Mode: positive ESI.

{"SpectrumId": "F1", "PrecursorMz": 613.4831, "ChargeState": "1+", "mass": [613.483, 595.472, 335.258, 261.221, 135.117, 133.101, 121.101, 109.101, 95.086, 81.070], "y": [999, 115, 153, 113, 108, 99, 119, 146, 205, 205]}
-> Ion formula C39H65O5+; adduct and structure open. Class: Glycerolipids. Observed at 235 s. CE 30.
Annotated peaks: 613.483: C39H65O5+ (precursor); 595.472: C39H63O4+ (loss of H2O); 335.258: C21H35O3+; 261.221: C18H29O+; 135.117: C10H15+; 133.101: C10H13+; 109.101: C8H13+; 95.086: C7H11+; 81.070: C6H9+

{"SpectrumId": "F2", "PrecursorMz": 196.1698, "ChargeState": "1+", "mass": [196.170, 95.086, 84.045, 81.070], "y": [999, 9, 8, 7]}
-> Ion formula C12H22NO+; adduct and structure open. Observed at 236 s. CE 30.
Annotated peaks: 196.170: C12H22NO+ (precursor); 95.086: C7H11+; 84.045: C4H6NO+; 81.070: C6H9+

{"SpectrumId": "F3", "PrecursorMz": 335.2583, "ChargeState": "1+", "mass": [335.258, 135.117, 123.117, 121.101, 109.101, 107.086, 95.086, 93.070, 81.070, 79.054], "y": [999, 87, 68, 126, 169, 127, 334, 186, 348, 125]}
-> Ion formula C21H35O3+; adduct and structure open. Possibly formed in the source. Observed at 236 s. CE 30.
Annotated peaks: 335.258: C21H35O3+ (precursor); 135.117: C10H15+; 123.117: C9H15+; 109.101: C8H13+; 107.086: C8H11+; 95.086: C7H11+; 93.070: C7H9+; 81.070: C6H9+; 79.054: C6H7+

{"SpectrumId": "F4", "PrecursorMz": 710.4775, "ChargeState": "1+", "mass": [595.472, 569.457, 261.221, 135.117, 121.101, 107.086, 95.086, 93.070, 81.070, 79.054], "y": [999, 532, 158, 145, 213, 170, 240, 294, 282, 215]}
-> phosphatidylethanolamine; PE 34:5; C39H68NO8P; [M+H]+. Observed at 235 s. CE 30.
Annotated peaks: 595.472: C35H66NO4P+•; 569.457: C37H61O4+; 261.221: C18H29O+; 135.117: C10H15+; 107.086: C8H11+; 95.086: C7H11+; 93.070: C7H9+; 81.070: C6H9+; 79.054: C6H7+

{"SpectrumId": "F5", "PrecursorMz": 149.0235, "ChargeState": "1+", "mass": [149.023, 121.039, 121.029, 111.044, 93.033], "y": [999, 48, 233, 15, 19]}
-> Ion formula C8H5O3+; adduct and structure open. Observed at 237 s. CE 30.
Annotated peaks: 149.023: C8H5O3+ (precursor); 121.029: C7H5O2+ (loss of CO); 93.033: C6H5O+ (loss of C2O2)

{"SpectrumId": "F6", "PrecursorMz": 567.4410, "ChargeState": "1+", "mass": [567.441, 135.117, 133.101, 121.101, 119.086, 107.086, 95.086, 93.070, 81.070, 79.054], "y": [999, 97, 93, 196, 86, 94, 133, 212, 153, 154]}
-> Ion formula C37H59O4+; adduct and structure open. Observed at 235 s. CE 30.
Annotated peaks: 567.441: C37H59O4+ (precursor); 135.117: C10H15+; 133.101: C10H13+; 119.086: C9H11+; 107.086: C8H11+; 95.086: C7H11+; 93.070: C7H9+; 81.070: C6H9+; 79.054: C6H7+

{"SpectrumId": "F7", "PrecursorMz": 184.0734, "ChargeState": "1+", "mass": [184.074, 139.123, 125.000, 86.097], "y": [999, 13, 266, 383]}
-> Ion formula C5H15NO4P+; adduct and structure open. Possibly formed in the source. Observed at 236 s. CE 30.
Annotated peaks: 184.074: C5H15NO4P+ (precursor); 125.000: C2H6O4P+ (loss of C3H9N); 86.097: C5H12N+ (loss of H3PO4)

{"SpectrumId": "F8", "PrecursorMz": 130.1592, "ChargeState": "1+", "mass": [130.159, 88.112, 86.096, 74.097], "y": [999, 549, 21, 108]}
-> Ion formula C8H20N+; adduct and structure open. Class: Organonitrogen compounds. Observed at 237 s. CE 30.
Annotated peaks: 130.159: C8H20N+ (precursor); 88.112: C5H14N+ (loss of C3H6); 74.097: C4H12N+ (loss of C4H8)

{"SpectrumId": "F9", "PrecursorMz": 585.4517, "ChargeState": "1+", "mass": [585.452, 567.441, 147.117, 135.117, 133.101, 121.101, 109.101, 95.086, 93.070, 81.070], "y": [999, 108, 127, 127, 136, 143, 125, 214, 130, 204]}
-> Ion formula C37H61O5+; adduct and structure open. Observed at 236 s. CE 30.
Annotated peaks: 585.452: C37H61O5+ (precursor); 567.441: C37H59O4+ (loss of H2O); 147.117: C11H15+; 135.117: C10H15+; 133.101: C10H13+; 109.101: C8H13+; 95.086: C7H11+; 93.070: C7H9+; 81.070: C6H9+

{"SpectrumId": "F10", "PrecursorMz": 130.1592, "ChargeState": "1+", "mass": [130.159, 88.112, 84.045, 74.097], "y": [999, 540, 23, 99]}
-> Ion formula C8H20N+; adduct and structure open. Class: Organonitrogen compounds. Observed at 234 s. CE 30.
Annotated peaks: 130.159: C8H20N+ (precursor); 88.112: C5H14N+ (loss of C3H6); 74.097: C4H12N+ (loss of C4H8)

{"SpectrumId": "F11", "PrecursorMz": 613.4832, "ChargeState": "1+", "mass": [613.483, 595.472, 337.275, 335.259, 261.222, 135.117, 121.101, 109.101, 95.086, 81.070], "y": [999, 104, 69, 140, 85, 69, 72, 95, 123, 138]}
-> Ion formula C39H65O5+; adduct and structure open. Class: Glycerolipids. Observed at 237 s. CE 30.
Annotated peaks: 613.483: C39H65O5+ (precursor); 595.472: C39H63O4+ (loss of H2O); 337.275: C21H37O3+; 335.259: C21H35O3+; 261.222: C18H29O+; 135.117: C10H15+; 109.101: C8H13+; 95.086: C7H11+; 81.070: C6H9+

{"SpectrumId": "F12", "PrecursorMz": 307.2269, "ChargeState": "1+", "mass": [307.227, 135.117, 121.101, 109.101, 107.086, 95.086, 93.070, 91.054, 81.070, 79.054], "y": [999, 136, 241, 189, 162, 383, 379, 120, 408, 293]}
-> Ion formula C19H31O3+; adduct and structure open. Observed at 235 s. CE 30.
Annotated peaks: 307.227: C19H31O3+ (precursor); 135.117: C10H15+; 109.101: C8H13+; 107.086: C8H11+; 95.086: C7H11+; 93.070: C7H9+; 91.054: C7H7+; 81.070: C6H9+; 79.054: C6H7+

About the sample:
Source: Arabidopsis thaliana
Instrument: Thermo Q Exactive HF hybrid Orbitrap
This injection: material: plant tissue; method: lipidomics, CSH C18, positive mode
Title: Arabidopsis Nit1 knockout metabolomics
Repository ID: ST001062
